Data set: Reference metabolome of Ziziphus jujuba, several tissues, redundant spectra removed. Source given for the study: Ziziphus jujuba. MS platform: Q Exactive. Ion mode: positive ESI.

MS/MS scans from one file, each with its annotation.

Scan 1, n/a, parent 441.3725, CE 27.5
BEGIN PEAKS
#1 picco 81.0704: 0.57 C6H9+
#2 picco 93.0703: 0.63 C7H9+
#3 picco 95.0859: 1.00 C7H11+
#4 picco 107.0857: 0.84 C8H11+
#5 picco 109.1014: 0.66 C8H13+
#6 picco 119.0857: 0.65 C9H11+
#7 picco 121.1012: 0.67 C9H13+
#8 picco 133.1011: 0.53 C10H13+
#9 picco 191.1792: 0.59 C14H23+
#10 picco 423.3648: 0.73
END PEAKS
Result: [M+H-2H2O]+, C30H52O4, CC(C)=CCCC(C)(O)C1CCC2(C)C1C(O)CC1C3(C)CCC(O)C(C)(C)C3C(O)CC12C, Protopanaxatriol [level 2]. Belongs to Lipids and lipid-like molecules / Prenol lipids.

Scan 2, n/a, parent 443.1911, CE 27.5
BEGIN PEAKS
#1 picco 105.0702: 0.14 C8H9+
#2 picco 133.1012: 0.13 C10H13+
#3 picco 135.0804: 1.00 C9H11O+
#4 picco 159.1168: 0.12 C12H15+
#5 picco 173.0959: 0.21 C12H13O+
#6 picco 187.1115: 0.46 C13H15O+
#7 picco 215.1065: 0.30 C14H15O2+
#8 picco 233.1171: 0.62 C14H17O3+
#9 picco 245.1172: 0.31 C15H17O3+ loss of C6H14O7
#10 picco 263.1274: 0.38 C15H19O4+ loss of C6H12O6
END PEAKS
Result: Ion C21H31O10+, likely [M+H]+ of C21H30O10; structure open. Likely class: Prenol lipids.
Possible structures for C21H30O10 [M+H]+ (probability): CC(C=CC1(O)C(C)=CC(=O)CC1(C)COC1OC(CO)C(O)C(O)C1O)=CC(=O)O 9%; CC(C=CC1(O)C(COC2OC(CO)C(O)C(O)C2O)=CC(=O)CC1(C)C)=CC(=O)O 8%; none of these 83%

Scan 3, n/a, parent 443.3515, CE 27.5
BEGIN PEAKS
#1 picco 67.0549: 0.12 C5H7+
#2 picco 69.0706: 0.12 C5H9+
#3 picco 81.0705: 0.29 C6H9+
#4 picco 95.0859: 0.23 C7H11+
#5 picco 109.1014: 0.18 C8H13+
#6 picco 149.0959: 0.15 C10H13O+
#7 picco 163.1116: 0.11 C11H15O+
#8 picco 165.0909: 1.00 C10H13O2+
#9 picco 205.1221: 0.11 C13H17O2+
#10 picco 443.3510: 0.24 precursor
END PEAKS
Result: The ion is C29H47O3+. Likely class: Prenol lipids.
Possible structures (probability): 13'-carboxy-alpha-tocopherol, Cc1c(C)c2c(c(C)c1O)CCC(C)(CCCC(C)CCCC(C)CCCC(C)C(=O)O)O2 as [M+H-H2O]+ 17%; CC(C)=CCCC(C)=CCCC(C)=CCCC(C)(O)CCc1c(C)c(O)c(C)c(C)c1O as [M+H]+ 6%; CC(C=O)=CCCC(C)CCCC(C)CCCC1(C)CCc2c(C)c(O)c(C)c(C)c2O1 as [M+H]+ (in silico) 4%; none of these 73%

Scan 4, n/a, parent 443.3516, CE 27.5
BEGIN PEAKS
#1 picco 95.0860: 1.00 C7H11+
#2 picco 107.0857: 0.96 C8H11+
#3 picco 109.1014: 0.75 C8H13+
#4 picco 119.0857: 0.86 C9H11+
#5 picco 121.1014: 0.96 C9H13+
#6 picco 133.1012: 0.77 C10H13+
#7 picco 135.1166: 0.59 C10H15+
#8 picco 357.2057: 0.76
#9 picco 425.3414: 0.76 C29H45O2+ loss of H2O
#10 picco 443.3463: 0.87
END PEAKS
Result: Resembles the [M+H-H2O]+ spectrum of Panaxatriol (CC1(C)CCCC(C)(C2CCC3(C)C2C(O)CC2C4(C)CCC(O)C(C)(C)C4C(O)CC23C)O1, m/z 459.3833); the precursor differs by -CH4. Ion formula C29H47O3+. The formula is firmer than the structure.

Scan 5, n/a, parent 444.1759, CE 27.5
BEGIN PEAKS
#1 picco 169.0758: 0.21 C11H9N2+
#2 picco 197.0707: 0.19 C12H9N2O+
#3 picco 225.0656: 0.32 C13H9N2O2+
#4 picco 271.0710: 0.25 C14H11N2O4+ loss of C8H15NO3
#5 picco 285.0867: 0.18 C15H13N2O4+ loss of C7H13NO3
#6 picco 295.0710: 0.27 C16H11N2O4+ loss of C6H15NO3
#7 picco 313.0813: 0.22 C16H13N2O5+ loss of C6H13NO2
#8 picco 384.1549: 0.27 C20H22N3O5+ loss of C2H4O2
#9 picco 426.1652: 0.26 C22H24N3O6+ loss of H2O
#10 picco 444.1760: 1.00 precursor
END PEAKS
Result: Ion C22H26N3O7+, likely [M+H]+ of C22H25N3O7; structure open.

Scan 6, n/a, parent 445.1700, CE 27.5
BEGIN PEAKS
#1 picco 70.0658: 0.04
#2 picco 86.0970: 0.07
#3 picco 89.0391: 0.05 C7H5+
#4 picco 117.0335: 0.07 C8H5O+
#5 picco 135.0440: 0.15 C8H7O2+
#6 picco 145.0284: 0.14 C9H5O2+
#7 picco 163.0388: 1.00 C9H7O3+
#8 picco 177.0544: 0.09 C10H9O3+
#9 picco 181.0491: 0.03
#10 picco 325.0911: 0.05
END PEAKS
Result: Ion C20H29O11+, likely [M+H]+ of C20H28O11; structure open. Likely class: Fatty Acyls.

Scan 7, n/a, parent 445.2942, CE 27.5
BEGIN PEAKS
#1 picco 67.0549: 0.29 C5H7+
#2 picco 79.0548: 0.25 C6H7+
#3 picco 81.0704: 0.27 C6H9+
#4 picco 91.0546: 0.33 C7H7+
#5 picco 93.0703: 0.27 C7H9+
#6 picco 95.0859: 0.20 C7H11+
#7 picco 105.0701: 0.36 C8H9+
#8 picco 119.0856: 0.23 C9H11+
#9 picco 131.0854: 0.26 C10H11+
#10 picco 445.2946: 1.00 precursor
END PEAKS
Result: The ion is C27H41O5+.

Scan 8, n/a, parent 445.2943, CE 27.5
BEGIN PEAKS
#1 picco 67.0549: 0.28 C5H7+
#2 picco 79.0548: 0.23 C6H7+
#3 picco 81.0704: 0.26 C6H9+
#4 picco 91.0546: 0.33 C7H7+
#5 picco 93.0703: 0.23 C7H9+
#6 picco 95.0859: 0.16 C7H11+
#7 picco 105.0701: 0.30 C8H9+
#8 picco 119.0856: 0.19 C9H11+
#9 picco 131.0855: 0.23 C10H11+
#10 picco 445.2944: 1.00 precursor
END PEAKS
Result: The ion is C27H41O5+.

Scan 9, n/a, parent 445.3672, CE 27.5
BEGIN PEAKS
#1 picco 93.0703: 0.24 C7H9+
#2 picco 95.0859: 0.29 C7H11+
#3 picco 107.0858: 0.40 C8H11+
#4 picco 121.1013: 0.28 C9H13+
#5 picco 163.1480: 0.26 C12H19+
#6 picco 201.1636: 0.31 C15H21+
#7 picco 203.1793: 0.29 C15H23+
#8 picco 219.1742: 0.40 C15H23O+
#9 picco 409.3461: 1.00 C29H45O+ loss of 2 H2O
#10 picco 427.3567: 0.24 C29H47O2+ loss of H2O
END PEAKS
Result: Level 3: related to the [M+H]+ ion of Allobetulin, CC1(C)CCC23CCC4(C)C(CCC5C6(C)CCC(O)C(C)(C)C6CCC54C)C2C1OC3, with +O -CH2 (+1.9793 Da). So [M+H]+ of C29H48O3. Treat the relationship as a lead only.

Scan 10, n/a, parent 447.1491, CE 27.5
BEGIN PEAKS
#1 picco 72.0814: 0.03
#2 picco 86.0969: 0.03
#3 picco 89.0389: 0.04 C7H5+
#4 picco 107.0494: 0.05 C7H7O+
#5 picco 117.0335: 0.05 C8H5O+
#6 picco 135.0439: 0.14 C8H7O2+
#7 picco 145.0282: 0.09 C9H5O2+
#8 picco 163.0388: 1.00 C9H7O3+
#9 picco 325.0912: 0.04 C15H17O8+ loss of C4H10O4
#10 picco 327.0490: 0.04
END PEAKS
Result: Ion C19H27O12+, likely [M+H]+ of C19H26O12; structure open. Likely class: Fatty Acyls.
Possible structures for C19H26O12 [M+H]+ (probability): O=C(C=Cc1ccc(O)c(O)c1)OCC1OC(OCC(O)C(O)CO)C(O)C(O)C1O 49%; none of these 51%

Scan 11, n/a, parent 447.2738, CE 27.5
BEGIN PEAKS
#1 picco 67.0550: 0.33 C5H7+
#2 picco 79.0548: 0.33 C6H7+
#3 picco 81.0341: 0.35 C5H5O+
#4 picco 81.0705: 0.25 C6H9+
#5 picco 91.0547: 0.28 C7H7+
#6 picco 93.0703: 0.32 C7H9+
#7 picco 95.0496: 0.24 C6H7O+
#8 picco 355.2267: 0.23 C23H31O3+ loss of C3H8O3
#9 picco 429.2633: 0.21 C26H37O5+ loss of H2O
#10 picco 447.2737: 1.00 precursor
END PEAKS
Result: The ion is C26H39O6+.

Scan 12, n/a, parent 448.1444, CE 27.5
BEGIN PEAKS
#1 picco 85.0289: 0.16 C4H5O2+
#2 picco 97.0288: 0.16 C5H5O2+
#3 picco 99.0444: 0.20 C5H7O2+
#4 picco 106.0290: 0.40 C6H4NO+
#5 picco 109.0286: 0.23 C6H5O2+
#6 picco 124.0393: 1.00 C6H6NO2+
#7 picco 127.0390: 0.40 C6H7O3+
#8 picco 250.0708: 0.21 C12H12NO5+ loss of C6H14O7
#9 picco 268.0813: 0.42 C12H14NO6+ loss of C6H12O6
#10 picco 286.0919: 0.42 C12H16NO7+ loss of C6H10O5
END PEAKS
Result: The ion is C18H26NO12+.

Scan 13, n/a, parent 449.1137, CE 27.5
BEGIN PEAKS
#1 picco 119.0190: 0.33
#2 picco 143.0188: 0.46
#3 picco 161.0294: 0.97
#4 picco 173.0295: 0.23
#5 picco 173.0656: 0.22
#6 picco 185.0655: 0.21
#7 picco 275.0973: 0.26
#8 picco 293.1077: 1.00
#9 picco 431.1032: 0.32 C14H14F3N8O5+ loss of H2O
#10 picco 449.1131: 0.42 precursor
END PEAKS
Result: C14H16F3N8O6+ fits the precursor and fragments; [M+H]+ of C14H15F3N8O6. Structure not assigned.

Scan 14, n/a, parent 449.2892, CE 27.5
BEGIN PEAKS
#1 picco 67.0549: 0.49 C5H7+
#2 picco 79.0548: 0.42 C6H7+
#3 picco 81.0704: 0.82 C6H9+
#4 picco 91.0546: 0.43 C7H7+
#5 picco 95.0496: 0.39 C6H7O+
#6 picco 95.0859: 0.48 C7H11+
#7 picco 105.0701: 0.50 C8H9+
#8 picco 357.2419: 0.54 C23H33O3+ loss of C3H8O3
#9 picco 431.2785: 0.60 C26H39O5+ loss of H2O
#10 picco 449.2895: 1.00 precursor
END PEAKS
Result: The ion is C26H41O6+.

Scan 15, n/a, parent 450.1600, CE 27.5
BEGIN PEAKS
#1 picco 81.0341: 0.12 C5H5O+
#2 picco 85.0290: 0.09 C4H5O2+
#3 picco 106.0290: 0.09 C6H4NO+
#4 picco 124.0393: 0.27 C6H6NO2+
#5 picco 136.0392: 1.00 C7H6NO2+
#6 picco 154.0497: 0.38 C7H8NO3+
#7 picco 167.0702: 0.14 C9H11O3+
#8 picco 268.0814: 0.16 C12H14NO6+ loss of C6H14O6
#9 picco 280.0814: 0.13
#10 picco 298.0917: 0.23 C13H16NO7+ loss of C5H12O5
END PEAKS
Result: Ion formula probably C18H28NO12+.

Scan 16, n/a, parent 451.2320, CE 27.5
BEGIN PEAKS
#1 picco 69.0341: 0.35 C4H5O+
#2 picco 81.0340: 0.24 C5H5O+
#3 picco 85.0289: 0.52 C4H5O2+
#4 picco 95.0496: 0.37 C6H7O+
#5 picco 97.0288: 0.23 C5H5O2+
#6 picco 157.1010: 0.23 C12H13+
#7 picco 187.1115: 0.21 C13H15O+
#8 picco 241.1583: 0.75 C17H21O+
#9 picco 271.1689: 1.00 C18H23O2+ loss of C6H12O6
#10 picco 451.2312: 0.20 precursor
END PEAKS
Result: The ion is C24H35O8+.

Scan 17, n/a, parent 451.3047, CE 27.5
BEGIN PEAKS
#1 picco 81.0704: 0.84 C6H9+
#2 picco 95.0859: 0.72 C7H11+
#3 picco 105.0700: 0.84 C8H9+
#4 picco 107.0858: 0.69 C8H11+
#5 picco 119.0856: 1.00 C9H11+
#6 picco 121.1013: 0.71 C9H13+
#7 picco 133.1010: 0.65 C10H13+
#8 picco 147.1166: 0.88 C11H15+
#9 picco 271.2417: 0.86 C20H31+ loss of C6H12O6
#10 picco 433.3101: 0.65
END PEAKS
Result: The ion is C26H43O6+. Likely class: Prenol lipids.

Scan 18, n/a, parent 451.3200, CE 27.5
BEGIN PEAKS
#1 picco 95.0859: 0.44 C7H11+
#2 picco 105.0702: 0.40 C8H9+
#3 picco 107.0857: 0.42 C8H11+
#4 picco 119.0856: 0.47 C9H11+
#5 picco 121.1012: 0.46 C9H13+
#6 picco 133.1010: 0.45 C10H13+
#7 picco 189.1636: 0.51 C14H21+
#8 picco 213.1633: 0.47
#9 picco 433.3100: 0.66 C30H41O2+ loss of H2O
#10 picco 451.3214: 1.00 precursor
END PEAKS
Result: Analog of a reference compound (CC1(C(=O)O)CCC2(C)CCC3(C)C(=C2C1)CC(=O)C1C2(C)CCC(=O)C(C)(C)C2CCC13C); mass difference -18.0106, -H2O. That gives C30H43O3+. Most simply water lost: an anhydro form, or an in-source dehydration ion of the same compound, position undetermined. Treat the relationship as a lead only.

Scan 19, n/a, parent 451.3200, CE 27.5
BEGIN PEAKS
#1 picco 95.0859: 0.55 C7H11+
#2 picco 105.0701: 0.61 C8H9+
#3 picco 107.0858: 0.69 C8H11+
#4 picco 119.0856: 0.67 C9H11+
#5 picco 121.1012: 0.55 C9H13+
#6 picco 133.1011: 0.66 C10H13+
#7 picco 135.1167: 0.59 C10H15+
#8 picco 189.1635: 0.53 C14H21+
#9 picco 203.1793: 0.90 C15H23+
#10 picco 451.3207: 1.00 precursor
END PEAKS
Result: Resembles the [M+H]+ spectrum of 3-Hydroxy-11-ursen-28,13-olide (CC1CCC23CCC4(C)C5(C)CCC6C(C)(C)C(O)CCC6(C)C5C=CC4(OC2=O)C3C1C, m/z 455.3520); the precursor differs by -H4. That gives C30H42O3 ([M+H]+). Most simply four fewer hydrogens (two more double bonds or rings), position undetermined. The formula is firmer than the structure.

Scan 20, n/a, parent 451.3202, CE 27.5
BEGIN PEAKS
#1 picco 95.0859: 0.41 C7H11+
#2 picco 105.0701: 0.47 C8H9+
#3 picco 107.0858: 0.43 C8H11+
#4 picco 119.0857: 0.52 C9H11+
#5 picco 121.1013: 0.47 C9H13+
#6 picco 131.0854: 0.50 C10H11+
#7 picco 145.1010: 0.67 C11H13+
#8 picco 175.1481: 0.44 C13H19+
#9 picco 405.3148: 0.67 C29H41O+ loss of CH2O2
#10 picco 451.3209: 1.00 precursor
END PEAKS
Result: Level 3: related to the [M+H]+ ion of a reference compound, CC1(C(=O)O)CCC2(C)CCC3(C)C(=C2C1)CC(=O)C1C2(C)CCC(=O)C(C)(C)C2CCC13C, with -H2O (-18.0106 Da). Ion formula C30H43O3+. Probably water lost: an anhydro form, or an in-source dehydration ion of the same compound; the site is not known. Treat the relationship as a lead only.

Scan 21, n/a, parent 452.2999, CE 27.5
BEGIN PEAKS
#1 picco 79.0548: 0.07 C6H7+
#2 picco 94.0654: 0.05 C6H8N+
#3 picco 96.0811: 0.31 C6H10N+
#4 picco 114.0915: 1.00 C6H12NO+
#5 picco 140.0704: 0.17 C7H10NO2+
#6 picco 142.0862: 0.08 C7H12NO2+
#7 picco 160.0966: 0.80 C7H14NO3+
#8 picco 354.2268: 0.14
#9 picco 388.2842: 0.07 C24H38NO3+ loss of CH2O2 + H2O
#10 picco 434.2895: 0.39 C25H40NO5+ loss of H2O
END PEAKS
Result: The ion is C25H42NO6+. Likely class: Carboxylic acids and derivatives.

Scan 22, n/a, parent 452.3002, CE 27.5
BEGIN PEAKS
#1 picco 79.0549: 0.08 C6H7+
#2 picco 81.0705: 0.08 C6H9+
#3 picco 96.0812: 0.28 C6H10N+
#4 picco 114.0915: 1.00 C6H12NO+
#5 picco 140.0705: 0.13 C7H10NO2+
#6 picco 142.0862: 0.10 C7H12NO2+
#7 picco 160.0967: 0.89 C7H14NO3+
#8 picco 340.2113: 0.08 C18H30NO5+ loss of C7H12O
#9 picco 354.2271: 0.34 C19H32NO5+ loss of C6H10O
#10 picco 434.2893: 0.21 C25H40NO5+ loss of H2O
END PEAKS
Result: The ion is C25H42NO6+. Likely class: Carboxylic acids and derivatives.

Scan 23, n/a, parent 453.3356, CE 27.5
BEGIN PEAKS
#1 picco 95.0859: 0.41 C7H11+
#2 picco 107.0858: 0.45 C8H11+
#3 picco 119.0856: 0.50 C9H11+
#4 picco 121.1013: 0.45 C9H13+
#5 picco 133.1011: 0.49 C10H13+
#6 picco 151.1116: 1.00 C10H15O+
#7 picco 189.1638: 0.58 C14H21+
#8 picco 203.1793: 0.73 C15H23+
#9 picco 407.3304: 0.44 C29H43O+ loss of CH2O2
#10 picco 453.3354: 0.73 precursor
END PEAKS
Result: The ion is C30H45O3+. Likely class: Prenol lipids.

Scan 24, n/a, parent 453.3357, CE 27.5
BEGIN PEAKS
#1 picco 95.0860: 0.59 C7H11+
#2 picco 105.0701: 0.59 C8H9+
#3 picco 107.0858: 0.66 C8H11+
#4 picco 119.0857: 0.72 C9H11+
#5 picco 121.1012: 0.73 C9H13+
#6 picco 175.1480: 0.89 C13H19+
#7 picco 201.1636: 0.64 C15H21+
#8 picco 407.3309: 0.56 C29H43O+ loss of CH2O2
#9 picco 435.3257: 1.00 C30H43O2+ loss of H2O
#10 picco 453.3365: 0.75 precursor
END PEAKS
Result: The ion is C30H45O3+.

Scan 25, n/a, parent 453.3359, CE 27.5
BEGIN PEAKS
#1 picco 95.0860: 0.72 C7H11+
#2 picco 105.0702: 0.69 C8H9+
#3 picco 107.0858: 0.75 C8H11+
#4 picco 119.0856: 0.88 C9H11+
#5 picco 121.1013: 0.88 C9H13+
#6 picco 133.1011: 0.66 C10H13+
#7 picco 145.1010: 0.61 C11H13+
#8 picco 175.1480: 0.94 C13H19+
#9 picco 187.1481: 0.69 C14H19+
#10 picco 201.1635: 1.00 C15H21+
END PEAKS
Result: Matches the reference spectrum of enoxolone. Formula C30H46O4, ion [M+H-H2O]+, structure CC1(C(=O)O)CCC2(C)CCC3(C)C(=CC(=O)C4C5(C)CCC(O)C(C)(C)C5CCC43C)C2C1. No standard was run, so an isomer is possible. Compound class: Lipids and lipid-like molecules > Prenol lipids.

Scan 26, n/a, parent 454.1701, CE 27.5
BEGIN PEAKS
#1 picco 89.0389: 0.07 C7H5+
#2 picco 117.0336: 0.20 C8H5O+
#3 picco 130.0862: 0.35 C6H12NO2+
#4 picco 135.0440: 0.06 C8H7O2+
#5 picco 145.0282: 0.52 C9H5O2+
#6 picco 147.0439: 0.10 C9H7O2+
#7 picco 149.0597: 0.07 C9H9O2+
#8 picco 163.0387: 0.20 C9H7O3+
#9 picco 177.0544: 1.00 C10H9O3+
#10 picco 292.1390: 0.09 C12H22NO7+ loss of C9H6O3
END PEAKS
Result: The ion is C21H28NO10+.

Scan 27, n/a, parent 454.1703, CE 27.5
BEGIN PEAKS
#1 picco 89.0390: 0.05 C7H5+
#2 picco 112.0760: 0.04
#3 picco 117.0337: 0.07 C8H5O+
#4 picco 130.0862: 1.00 C6H12NO2+
#5 picco 135.0440: 0.11 C8H7O2+
#6 picco 145.0283: 0.12 C9H5O2+
#7 picco 147.0439: 0.09 C9H7O2+
#8 picco 163.0388: 0.51 C9H7O3+
#9 picco 177.0545: 0.09 C10H9O3+
#10 picco 292.1387: 0.28 C12H22NO7+ loss of C9H6O3
END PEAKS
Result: The ion is C21H28NO10+.

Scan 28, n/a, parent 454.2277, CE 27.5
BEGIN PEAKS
#1 picco 72.0451: 0.25 C3H6NO+
#2 picco 90.0554: 0.52 C3H8NO2+
#3 picco 109.0286: 0.33 C6H5O2+
#4 picco 116.0343: 0.23 C4H6NO3+
#5 picco 124.0756: 0.25 C7H10NO+
#6 picco 184.0966: 0.36 C9H14NO3+
#7 picco 202.1071: 1.00 C9H16NO4+
#8 picco 220.1176: 0.33 C9H18NO5+
#9 picco 328.1386: 0.73
#10 picco 364.1596: 0.47 C15H26NO9+ loss of C4H10O2
END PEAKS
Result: Ion C19H36NO11+, likely [M+H]+ of C19H35NO11; structure open.

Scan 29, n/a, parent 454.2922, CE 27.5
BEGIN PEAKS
#1 picco 57.0707: 0.21 C4H9+
#2 picco 62.0608: 0.24 C2H8NO+
#3 picco 71.0862: 0.13 C5H11+
#4 picco 81.0704: 0.06 C6H9+
#5 picco 85.1017: 0.08 C6H13+
#6 picco 95.0859: 0.10 C7H11+
#7 picco 155.0102: 0.06 C3H8O5P+
#8 picco 282.2790: 0.13 C18H36NO+ loss of C3H9O6P
#9 picco 313.2732: 1.00 C19H37O3+ loss of C2H8NO4P
#10 picco 393.2390: 0.08
END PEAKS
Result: Level 3: LPE 16:0 | C21H44NO7P | [M+H]+. Branching and the place of the chain on the backbone are not determined.

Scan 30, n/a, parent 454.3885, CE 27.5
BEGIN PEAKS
#1 picco 55.0550: 0.18 C4H7+
#2 picco 67.0549: 0.12 C5H7+
#3 picco 69.0706: 0.33 C5H9+
#4 picco 81.0704: 0.26 C6H9+
#5 picco 83.0861: 0.19 C6H11+
#6 picco 95.0859: 0.29 C7H11+
#7 picco 109.1014: 0.19 C8H13+
#8 picco 114.0915: 0.61 C6H12NO+
#9 picco 160.0967: 1.00 C7H14NO3+
#10 picco 454.3890: 0.62 precursor
END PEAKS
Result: The ion is C27H52NO4+.
